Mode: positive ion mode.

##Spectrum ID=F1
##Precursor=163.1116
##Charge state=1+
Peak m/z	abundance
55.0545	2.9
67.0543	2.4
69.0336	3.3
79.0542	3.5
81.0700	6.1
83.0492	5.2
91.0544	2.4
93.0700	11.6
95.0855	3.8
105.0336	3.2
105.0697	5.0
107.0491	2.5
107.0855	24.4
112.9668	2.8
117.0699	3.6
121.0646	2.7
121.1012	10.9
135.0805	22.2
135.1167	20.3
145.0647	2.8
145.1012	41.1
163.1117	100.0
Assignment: Composition C11H15O+; not identified further. It comes off at 13.7 min.
Peaks: m/z 55.0545 C4H7+ (C7H8O lost) | m/z 67.0543 C5H7+ (C6H8O lost) | m/z 69.0336 C4H5O+ (C7H10 lost) | m/z 79.0542 C6H7+ (C5H8O lost) | m/z 81.0700 C6H9+ (C5H6O lost) | m/z 83.0492 C5H7O+ (C6H8 lost) | m/z 91.0544 C7H7+ (C4H8O lost) | m/z 93.0700 C7H9+ (C4H6O lost) | m/z 95.0855 C7H11+ (C4H4O lost) | m/z 105.0336 C7H5O+ (C4H10 lost) | m/z 105.0697 C8H9+ (C3H6O lost) | m/z 107.0491 C7H7O+ (C4H8 lost) | m/z 107.0855 C8H11+ (C3H4O lost) | m/z 117.0699 C9H9+ (C2H6O lost) | m/z 121.0646 C8H9O+ (C3H6 lost) | m/z 121.1012 C9H13+ (C2H2O lost) | m/z 135.0805 C9H11O+ (C2H4 lost) | m/z 135.1167 C10H15+ (CO lost) | m/z 145.1012 C11H13+ (H2O lost) | m/z 163.1117 C11H15O+ (precursor)

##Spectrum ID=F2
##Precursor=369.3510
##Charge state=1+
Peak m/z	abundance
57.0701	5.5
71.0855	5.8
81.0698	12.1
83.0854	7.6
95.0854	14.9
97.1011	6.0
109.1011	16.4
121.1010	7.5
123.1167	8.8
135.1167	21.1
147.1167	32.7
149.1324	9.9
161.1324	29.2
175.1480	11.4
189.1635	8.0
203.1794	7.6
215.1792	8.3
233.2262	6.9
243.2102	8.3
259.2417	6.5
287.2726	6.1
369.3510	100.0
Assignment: Composition C27H45+; not identified further. Class: Steroids and steroid derivatives. It comes off at 13.7 min.
Peaks: m/z 57.0701 C4H9+ | m/z 71.0855 C5H11+ | m/z 81.0698 C6H9+ | m/z 83.0854 C6H11+ | m/z 95.0854 C7H11+ | m/z 97.1011 C7H13+ | m/z 109.1011 C8H13+ | m/z 121.1010 C9H13+ | m/z 123.1167 C9H15+ | m/z 135.1167 C10H15+ | m/z 147.1167 C11H15+ | m/z 149.1324 C11H17+ | m/z 161.1324 C12H17+ | m/z 175.1480 C13H19+ (C14H26 lost) | m/z 189.1635 C14H21+ (C13H24 lost) | m/z 203.1794 C15H23+ (C12H22 lost) | m/z 215.1792 C16H23+ (C11H22 lost) | m/z 233.2262 C17H29+ (C10H16 lost) | m/z 243.2102 C18H27+ (C9H18 lost) | m/z 259.2417 C19H31+ (C8H14 lost) | m/z 287.2726 C21H35+ (C6H10 lost) | m/z 369.3510 C27H45+ (precursor)

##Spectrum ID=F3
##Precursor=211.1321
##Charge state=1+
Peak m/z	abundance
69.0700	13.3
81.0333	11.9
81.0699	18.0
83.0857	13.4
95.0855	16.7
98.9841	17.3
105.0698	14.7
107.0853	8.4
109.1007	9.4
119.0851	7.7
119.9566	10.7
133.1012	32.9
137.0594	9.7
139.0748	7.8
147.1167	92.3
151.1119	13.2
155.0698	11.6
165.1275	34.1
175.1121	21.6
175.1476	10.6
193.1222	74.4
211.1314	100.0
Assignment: Composition C12H19O3+; not identified further. It comes off at 13.7 min.
Peaks: m/z 69.0700 C5H9+ (C7H10O3 lost) | m/z 81.0333 C5H5O+ (C7H14O2 lost) | m/z 81.0699 C6H9+ (C6H10O3 lost) | m/z 83.0857 C6H11+ (C6H8O3 lost) | m/z 95.0855 C7H11+ (C5H8O3 lost) | m/z 105.0698 C8H9+ (C4H10O3 lost) | m/z 107.0853 C8H11+ (C4H8O3 lost) | m/z 109.1007 C8H13+ (C4H6O3 lost) | m/z 119.0851 C9H11+ (C3H8O3 lost) | m/z 133.1012 C10H13+ (C2H6O3 lost) | m/z 137.0594 C8H9O2+ (C4H10O lost) | m/z 139.0748 C8H11O2+ (C4H8O lost) | m/z 147.1167 C11H15+ (CH2O2 + H2O lost) | m/z 151.1119 C10H15O+ (C2H4O2 lost) | m/z 155.0698 C8H11O3+ (C4H8 lost) | m/z 165.1275 C11H17O+ (CH2O2 lost) | m/z 175.1121 C12H15O+ (2 H2O lost) | m/z 193.1222 C12H17O2+ (H2O lost) | m/z 211.1314 C12H19O3+ (precursor)

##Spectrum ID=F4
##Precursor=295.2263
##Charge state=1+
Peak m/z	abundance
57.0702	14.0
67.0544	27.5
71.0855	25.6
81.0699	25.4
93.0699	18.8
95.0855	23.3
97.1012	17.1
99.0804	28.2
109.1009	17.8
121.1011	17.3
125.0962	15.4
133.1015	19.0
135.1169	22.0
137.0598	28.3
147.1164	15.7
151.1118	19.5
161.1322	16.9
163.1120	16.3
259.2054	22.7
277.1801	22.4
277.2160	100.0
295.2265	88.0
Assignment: Composition C18H31O3+; not identified further. It comes off at 13.7 min.
Peaks: m/z 57.0702 C4H9+ | m/z 67.0544 C5H7+ | m/z 71.0855 C5H11+ | m/z 81.0699 C6H9+ | m/z 93.0699 C7H9+ | m/z 95.0855 C7H11+ | m/z 97.1012 C7H13+ (C11H18O3 lost) | m/z 99.0804 C6H11O+ (C12H20O2 lost) | m/z 109.1009 C8H13+ (C10H18O3 lost) | m/z 121.1011 C9H13+ (C9H18O3 lost) | m/z 125.0962 C8H13O+ (C10H18O2 lost) | m/z 133.1015 C10H13+ (C8H18O3 lost) | m/z 135.1169 C10H15+ (C8H16O3 lost) | m/z 137.0598 C8H9O2+ (C10H22O lost) | m/z 147.1164 C11H15+ (C7H16O3 lost) | m/z 151.1118 C10H15O+ (C8H16O2 lost) | m/z 161.1322 C12H17+ (C6H14O3 lost) | m/z 163.1120 C11H15O+ (C7H16O2 lost) | m/z 259.2054 C18H27O+ (2 H2O lost) | m/z 277.2160 C18H29O2+ (H2O lost) | m/z 295.2265 C18H31O3+ (precursor)

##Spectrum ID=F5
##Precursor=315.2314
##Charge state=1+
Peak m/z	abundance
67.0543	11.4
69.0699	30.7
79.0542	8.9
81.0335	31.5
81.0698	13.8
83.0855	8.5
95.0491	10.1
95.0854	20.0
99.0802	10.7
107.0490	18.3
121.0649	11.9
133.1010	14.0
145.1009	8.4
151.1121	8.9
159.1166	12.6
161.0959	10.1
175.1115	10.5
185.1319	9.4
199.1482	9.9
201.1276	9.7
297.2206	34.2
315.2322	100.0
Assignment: Composition C21H31O2+; not identified further. It comes off at 13.8 min.
Peaks: m/z 67.0543 C5H7+ | m/z 69.0699 C5H9+ | m/z 79.0542 C6H7+ | m/z 81.0335 C5H5O+ | m/z 81.0698 C6H9+ | m/z 83.0855 C6H11+ | m/z 95.0491 C6H7O+ | m/z 95.0854 C7H11+ | m/z 99.0802 C6H11O+ | m/z 107.0490 C7H7O+ | m/z 121.0649 C8H9O+ (C13H22O lost) | m/z 133.1010 C10H13+ (C11H18O2 lost) | m/z 145.1009 C11H13+ (C10H18O2 lost) | m/z 151.1121 C10H15O+ (C11H16O lost) | m/z 159.1166 C12H15+ (C9H16O2 lost) | m/z 161.0959 C11H13O+ (C10H18O lost) | m/z 175.1115 C12H15O+ (C9H16O lost) | m/z 185.1319 C14H17+ (C7H14O2 lost) | m/z 199.1482 C15H19+ (C6H12O2 lost) | m/z 201.1276 C14H17O+ (C7H14O lost) | m/z 297.2206 C21H29O+ (H2O lost) | m/z 315.2322 C21H31O2+ (precursor)

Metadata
Source: Homo sapiens
Method: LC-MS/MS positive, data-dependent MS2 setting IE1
Material: stool
Extract: lyophilized
Treatment: omnivore diet
Title: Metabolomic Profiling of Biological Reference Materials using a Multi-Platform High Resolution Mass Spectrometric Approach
